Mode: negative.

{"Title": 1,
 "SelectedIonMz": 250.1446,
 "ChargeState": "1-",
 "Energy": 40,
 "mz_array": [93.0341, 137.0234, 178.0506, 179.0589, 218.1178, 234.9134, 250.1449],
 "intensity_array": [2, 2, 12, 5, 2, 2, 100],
 "annotation": ["C6H5O- (loss of C8H15NO2)", "C7H5O3- (loss of C7H15N)", "C9H8NO3- (loss of C5H12)", "C9H9NO3-•", "C13H16NO2- (loss of CH4O)", "", "C14H20NO3- (precursor)"]}
ID: C14H20NO3-; most likely C14H21NO3 as [M-H]-. No structure assigned. It comes off at 9.9 min.

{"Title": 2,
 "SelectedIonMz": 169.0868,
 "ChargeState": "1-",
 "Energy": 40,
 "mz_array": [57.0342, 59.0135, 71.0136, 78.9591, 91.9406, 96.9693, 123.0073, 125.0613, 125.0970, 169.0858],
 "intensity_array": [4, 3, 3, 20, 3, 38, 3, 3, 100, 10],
 "annotation": ["C3H5O- (loss of C6H8O2)", "", "", "", "", "", "", "", "C8H13O- (loss of CO2)", "C9H13O3- (precursor)"]}
ID: C9H13O3-; most likely C9H14O3 as [M-H]-. No structure assigned. It comes off at 9.9 min.

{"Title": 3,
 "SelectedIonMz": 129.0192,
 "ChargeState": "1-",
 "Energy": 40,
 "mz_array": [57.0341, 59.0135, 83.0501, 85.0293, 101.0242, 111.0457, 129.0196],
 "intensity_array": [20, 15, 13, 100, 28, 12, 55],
 "annotation": ["C3H5O- (loss of C2O3)", "C2H3O2- (loss of C3H2O2)", "", "C4H5O2- (loss of CO2)", "C4H5O3- (loss of CO)", "", "C5H5O4- (precursor)"]}
ID: Composition C5H5O4-; not identified further. Likely class: Keto acids and derivatives. It comes off at 9.9 min.

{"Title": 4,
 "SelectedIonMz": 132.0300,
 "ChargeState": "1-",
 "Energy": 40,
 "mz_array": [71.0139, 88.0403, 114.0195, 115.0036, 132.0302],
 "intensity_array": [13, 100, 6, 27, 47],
 "annotation": ["C3H3O2- (loss of CH3NO2)", "C3H6NO2- (loss of CO2)", "C4H4NO3- (loss of H2O)", "C4H3O4- (loss of NH3)", "C4H6NO4- (precursor)"]}
ID: Composition C4H6NO4-; not identified further. Likely class: Carboxylic acids and derivatives. It comes off at 9.9 min.

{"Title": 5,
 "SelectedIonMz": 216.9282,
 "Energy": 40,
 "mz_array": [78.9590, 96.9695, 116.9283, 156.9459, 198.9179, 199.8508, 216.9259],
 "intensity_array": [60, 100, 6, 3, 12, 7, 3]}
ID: No annotation. It comes off at 9.9 min.

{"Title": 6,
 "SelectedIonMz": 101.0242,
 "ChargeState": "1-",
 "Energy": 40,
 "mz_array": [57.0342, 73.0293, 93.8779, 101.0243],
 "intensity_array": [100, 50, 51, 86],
 "annotation": ["C3H5O- (loss of CO2)", "C3H5O2- (loss of CO)", "", "C4H5O3- (precursor)"]}
ID: Composition C4H5O3-; not identified further. It comes off at 10.0 min.

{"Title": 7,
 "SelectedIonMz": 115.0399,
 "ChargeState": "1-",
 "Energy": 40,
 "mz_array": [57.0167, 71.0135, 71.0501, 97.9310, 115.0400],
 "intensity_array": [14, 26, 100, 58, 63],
 "annotation": ["", "C3H3O2- (loss of C2H4O)", "C4H7O- (loss of CO2)", "", "C5H7O3- (precursor)"]}
ID: C5H7O3-; most likely C5H8O3 as [M-H]-. No structure assigned. It comes off at 10.0 min.
Possible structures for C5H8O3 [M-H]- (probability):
  Levulinic acid, CC(=O)CCC(=O)O (21%)
  3-Oxopentanoic acid, CCC(=O)CC(=O)O (6%)
  5-oxopentanoate, O=CCCCC(=O)O (5%)
  not listed (68%)

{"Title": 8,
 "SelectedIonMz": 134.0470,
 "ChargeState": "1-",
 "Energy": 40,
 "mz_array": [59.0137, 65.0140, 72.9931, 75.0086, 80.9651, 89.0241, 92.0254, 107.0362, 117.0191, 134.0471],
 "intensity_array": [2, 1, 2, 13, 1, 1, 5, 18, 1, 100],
 "annotation": ["", "C3HN2- (loss of C2H3N3)", "", "", "", "", "C4H2N3- (loss of CH2N2)", "C4H3N4- (loss of HCN)", "", "C5H4N5- (precursor)"]}
ID: Composition C5H4N5-; not identified further. It comes off at 10.0 min.

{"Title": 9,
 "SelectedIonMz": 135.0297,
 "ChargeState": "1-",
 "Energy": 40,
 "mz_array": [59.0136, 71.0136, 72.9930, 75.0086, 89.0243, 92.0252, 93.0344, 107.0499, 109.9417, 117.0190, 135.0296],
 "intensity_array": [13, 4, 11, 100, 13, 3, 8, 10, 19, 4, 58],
 "annotation": ["C2H3O2- acetate or sugar cross-ring ion", "C3H3O2- (loss of CH2O2 + H2O)", "C2HO3- (loss of C2H6O2)", "C2H3O3- (loss of C2H4O2)", "C3H5O3- (loss of CH2O2)", "", "", "", "", "C4H5O4- (loss of H2O)", "C4H7O5- (precursor)"]}
ID: [M-H]-, C4H8O5, O=C(O)C(O)C(O)CO, Threonic acid [level 2]. (Organic oxygen compounds / Organooxygen compounds). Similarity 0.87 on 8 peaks. It comes off at 10.0 min.

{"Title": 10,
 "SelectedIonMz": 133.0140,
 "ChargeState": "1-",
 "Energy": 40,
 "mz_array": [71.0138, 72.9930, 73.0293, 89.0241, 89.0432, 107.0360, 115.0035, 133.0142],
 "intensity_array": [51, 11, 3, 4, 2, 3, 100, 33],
 "annotation": ["C3H3O2- (loss of CH2O3)", "C2HO3- (loss of C2H4O2)", "", "", "", "", "C4H3O4- (loss of H2O)", "C4H5O5- (precursor)"]}
ID: Composition C4H5O5-; not identified further. Likely class: Hydroxy acids and derivatives. It comes off at 10.0 min.

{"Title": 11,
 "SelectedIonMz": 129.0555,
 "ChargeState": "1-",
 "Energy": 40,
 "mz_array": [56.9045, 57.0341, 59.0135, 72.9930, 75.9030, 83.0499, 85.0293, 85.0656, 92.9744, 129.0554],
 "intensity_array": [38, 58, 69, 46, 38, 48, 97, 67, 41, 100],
 "annotation": ["", "C3H5O- (loss of C3H4O2)", "C2H3O2- (loss of C4H6O)", "C2HO3- (loss of C4H8)", "", "C5H7O- (loss of CH2O2)", "C4H5O2- (loss of C2H4O)", "C5H9O- (loss of CO2)", "", "C6H9O3- (precursor)"]}
ID: Composition C6H9O3-; not identified further. It comes off at 10.0 min.

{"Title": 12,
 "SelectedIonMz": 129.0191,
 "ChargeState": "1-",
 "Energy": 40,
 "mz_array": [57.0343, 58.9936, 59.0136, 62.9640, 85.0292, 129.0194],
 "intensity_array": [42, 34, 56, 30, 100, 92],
 "annotation": ["C3H5O- (loss of C2O3)", "", "C2H3O2- (loss of C3H2O2)", "", "C4H5O2- (loss of CO2)", "C5H5O4- (precursor)"]}
ID: Composition C5H5O4-; not identified further. It comes off at 10.1 min.

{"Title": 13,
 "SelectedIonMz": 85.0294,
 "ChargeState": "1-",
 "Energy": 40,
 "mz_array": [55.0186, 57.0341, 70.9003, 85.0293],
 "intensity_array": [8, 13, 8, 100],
 "annotation": ["C3H3O- (loss of CH2O)", "C3H5O- (loss of CO)", "", "C4H5O2- (precursor)"]}
ID: C4H5O2-; most likely C4H6O2 as [M-H]-. No structure assigned. It comes off at 10.1 min.
Possible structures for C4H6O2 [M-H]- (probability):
  Methacrylic acid, C=C(C)C(=O)O (32%)
  Crotonic acid, CC=CC(=O)O (14%)
  not listed (54%)

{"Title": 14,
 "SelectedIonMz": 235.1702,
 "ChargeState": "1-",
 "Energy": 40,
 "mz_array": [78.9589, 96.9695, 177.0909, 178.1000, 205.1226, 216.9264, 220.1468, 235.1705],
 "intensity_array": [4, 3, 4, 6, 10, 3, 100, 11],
 "annotation": ["", "", "", "", "C13H17O2- (loss of C2H6)", "", "C14H20O2-•", "C15H23O2- (precursor)"]}
ID: C15H23O2-; most likely C15H24O2 as [M-H]-. No structure assigned. Likely class: Phenols. It comes off at 10.1 min.
Possible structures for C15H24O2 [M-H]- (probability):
  2,6-di-tert-butyl-4-methoxyphenol, COc1cc(C(C)(C)C)c(O)c(C(C)(C)C)c1 (30%)
  2,5-Di-tert-butyl-4-methoxyphenol, COc1cc(C(C)(C)C)c(O)cc1C(C)(C)C (16%)
  not listed (54%)

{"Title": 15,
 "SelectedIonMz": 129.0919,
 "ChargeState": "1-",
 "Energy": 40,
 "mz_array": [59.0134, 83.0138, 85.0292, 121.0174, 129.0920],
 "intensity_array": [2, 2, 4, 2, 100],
 "annotation": ["C2H3O2- (loss of C5H10)", "", "C4H5O2- (loss of C3H8)", "", "C7H13O2- (precursor)"]}
ID: C7H13O2-; most likely C7H14O2 as [M-H]-. No structure assigned. It comes off at 10.1 min.

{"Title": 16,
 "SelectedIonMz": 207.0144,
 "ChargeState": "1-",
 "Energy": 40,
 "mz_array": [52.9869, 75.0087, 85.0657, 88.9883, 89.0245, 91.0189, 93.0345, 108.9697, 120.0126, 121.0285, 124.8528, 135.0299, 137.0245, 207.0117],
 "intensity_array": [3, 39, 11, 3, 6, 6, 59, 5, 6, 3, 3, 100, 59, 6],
 "annotation": ["", "C2H3O3- (loss of C4H4O5)", "", "", "C3H5O3- (loss of C3H2O5)", "", "", "", "", "", "", "C4H7O5- (loss of C2O3)", "", ""]}
ID: C6H7O8-; most likely C6H8O8 as [M-H]-. No structure assigned. It comes off at 10.1 min.
Possible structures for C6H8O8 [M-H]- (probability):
  3,4-dihydroxy-2-oxalooxybutanoic acid, O=C(O)C(=O)OC(C(=O)O)C(O)CO (26%)
  not listed (74%)

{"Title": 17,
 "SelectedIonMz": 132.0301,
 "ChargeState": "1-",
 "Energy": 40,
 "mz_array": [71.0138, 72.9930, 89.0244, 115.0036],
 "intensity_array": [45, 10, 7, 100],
 "annotation": ["C3H3O2- (loss of CH3NO2)", "C2HO3- (loss of C2H5NO)", "C3H5O3- (loss of HNCO)", "C4H3O4- (loss of NH3)"]}
ID: Composition C4H6NO4-; not identified further. Likely class: Carboxylic acids and derivatives. It comes off at 10.1 min.

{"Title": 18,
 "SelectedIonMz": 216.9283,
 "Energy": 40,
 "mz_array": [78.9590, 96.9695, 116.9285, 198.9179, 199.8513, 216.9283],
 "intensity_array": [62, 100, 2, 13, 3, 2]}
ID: Not annotated. It comes off at 10.1 min.

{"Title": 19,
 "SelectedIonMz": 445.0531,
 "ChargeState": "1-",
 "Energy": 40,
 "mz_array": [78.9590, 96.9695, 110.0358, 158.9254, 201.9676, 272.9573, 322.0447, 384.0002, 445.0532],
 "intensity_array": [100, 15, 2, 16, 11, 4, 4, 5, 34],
 "annotation": ["O3P- metaphosphate", "H2O4P- dihydrogen phosphate", "C4H4N3O- (*n1ccc(N)nc1=O)", "", "C2H6NO6P2-", "C5H7O9P2- (loss of C6H12N4O2)", "C9H13N3O8P- (*OP(=O)(O)OCC1OC(n2ccc(N)nc2=O)C(O)C1O)", "C9H12N3O10P2- (*P(=O)(O)OP(=O)(O)OCC1OC(n2ccc(N)nc2=O)C(O)C1O)", "C11H19N4O11P2- (precursor)"]}
ID: [M-H]-, C11H20N4O11P2, NCCOP(=O)(O)OP(=O)(O)OCC1OC(n2ccc(N)nc2=O)C(O)C1O, Cdp-ethanolamine [level 2]. Class: Nucleosides, nucleotides, and analogues / Pyrimidine nucleotides. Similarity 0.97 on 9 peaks. It comes off at 10.1 min.

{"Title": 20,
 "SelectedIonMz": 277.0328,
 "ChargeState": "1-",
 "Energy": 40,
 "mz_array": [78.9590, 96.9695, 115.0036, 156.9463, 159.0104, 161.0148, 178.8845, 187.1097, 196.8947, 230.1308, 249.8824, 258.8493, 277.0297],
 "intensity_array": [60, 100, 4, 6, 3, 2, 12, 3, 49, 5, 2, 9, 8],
 "annotation": ["O3P- (loss of C6H14O7)", "H2O4P- (loss of C6H12O6)", "C4H3O4- (loss of C2H11O6P)", "", "", "", "", "", "", "", "", "", "C6H14O10P- (precursor)"]}
ID: C6H14O10P-; most likely C6H15O10P as [M-H]-. No structure assigned. Likely class: Organic phosphoric acids and derivatives. It comes off at 10.2 min.
Possible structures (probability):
  O=P(O)(O)OC(O)C(O)C(O)C(O)C(O)CO as [M-H]- (14%)
  Xylitol 5-phosphate, O=P(O)(O)OCC(O)C(O)C(O)CO as [M+HCOO]- (6%)
  not listed (80%)

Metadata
Instrument: Thermo Q Exactive HF-X Orbitrap
Method: data-dependent MS/MS, negative mode
Run type: pooled QC
Sample: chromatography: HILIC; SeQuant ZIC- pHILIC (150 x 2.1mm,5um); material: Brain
Dataset: Balancing brain metabolic states during sickness and recovery sleep
Accession: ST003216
